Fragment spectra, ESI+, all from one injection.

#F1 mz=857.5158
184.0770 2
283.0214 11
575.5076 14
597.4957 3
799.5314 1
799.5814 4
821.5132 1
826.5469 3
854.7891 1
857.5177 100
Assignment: [M+Na]+ of PI 34:2, C43H79O13P. Another ion of the same compound would help confirm this. (p = 0.90). Elutes at 5.3 min.
Peak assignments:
  575.5076 C37H67O4+
  597.4957 C34H71NaO4P+
  857.5177 C43H79NaO13P+ precursor

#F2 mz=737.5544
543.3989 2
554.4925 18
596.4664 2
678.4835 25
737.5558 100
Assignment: Ion C40H79N2NaO6P+, likely [M+Na]+ of C40H79N2O6P; structure open. (p = 0.99). Elutes at 5.7 min.
Peak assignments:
  678.4835 C37H70NNaO6P+ (C3H9N lost)
  737.5558 C40H79N2NaO6P+ precursor

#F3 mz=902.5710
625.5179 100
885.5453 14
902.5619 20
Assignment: Ion C47H85NO13P+, likely [M+NH4]+ of C47H81O13P; structure open. Class: Glycerophospholipids. (p = 1.00). Elutes at 5.5 min.
Peak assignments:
  885.5453 C47H82O13P+ (NH3 lost)

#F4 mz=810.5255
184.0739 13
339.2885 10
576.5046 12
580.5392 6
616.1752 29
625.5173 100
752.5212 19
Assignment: phosphatidylserine; PS 38:5; C44H76NO10P; [M+H]+. Elutes at 5.6 min.
Peak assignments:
  339.2885 C21H39O3+
  752.5212 C42H75NO8P+ (C2H2O2 lost)

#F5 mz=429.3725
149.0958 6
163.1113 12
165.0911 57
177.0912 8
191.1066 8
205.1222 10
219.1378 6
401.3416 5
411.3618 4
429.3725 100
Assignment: Composition C29H49O2+; not identified further. Class: Prenol lipids. (p = 0.99). Elutes at 5.5 min.
Peak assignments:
  149.0958 C10H13O+
  163.1113 C11H15O+
  165.0911 C10H13O2+
  177.0912 C11H13O2+
  191.1066 C12H15O2+
  205.1222 C13H17O2+
  219.1378 C14H19O2+
  401.3416 C27H45O2+ (C2H4 lost)
  411.3618 C29H47O+ (H2O lost)
  429.3725 C29H49O2+ precursor

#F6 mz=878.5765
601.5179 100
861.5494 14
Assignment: phosphatidylinositol; PI 36:3; C45H81O13P; [M+NH4]+. Elutes at 5.6 min.
Peak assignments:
  601.5179 C39H69O4+
  861.5494 C45H82O13P+ (NH3 lost)

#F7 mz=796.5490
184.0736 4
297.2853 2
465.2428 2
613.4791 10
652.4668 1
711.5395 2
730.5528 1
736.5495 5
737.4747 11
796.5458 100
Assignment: [M+Na]+ of PC 34:2;O, C42H80NO9P. (p = 0.91). Elutes at 5.6 min.
Peak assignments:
  737.4747 C39H71NaO9P+ (C3H9N lost)
  796.5458 C42H80NNaO9P+ precursor

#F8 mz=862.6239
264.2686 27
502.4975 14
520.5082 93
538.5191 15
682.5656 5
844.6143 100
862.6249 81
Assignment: [M+H]+ of Hex2Cer 18:1;O2/16:0, C46H87NO13; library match, given at the level the spectrum supports. (dihexosylceramide). Elutes at 6.0 min.
Peak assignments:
  264.2686 C18H34N+
  502.4975 C34H64NO+
  520.5082 C34H66NO2+
  538.5191 C34H68NO3+
  844.6143 C46H86NO12+ (H2O lost)
  862.6249 C46H88NO13+ precursor

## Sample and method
Sample origin: Homo sapiens
Clinical group: treatment-resistant depression
Treatment: electroconvulsive therapy
Time: about 3 weeks, before tenth ECT
Method: QTOF positive mode
Material: blood plasma
Study: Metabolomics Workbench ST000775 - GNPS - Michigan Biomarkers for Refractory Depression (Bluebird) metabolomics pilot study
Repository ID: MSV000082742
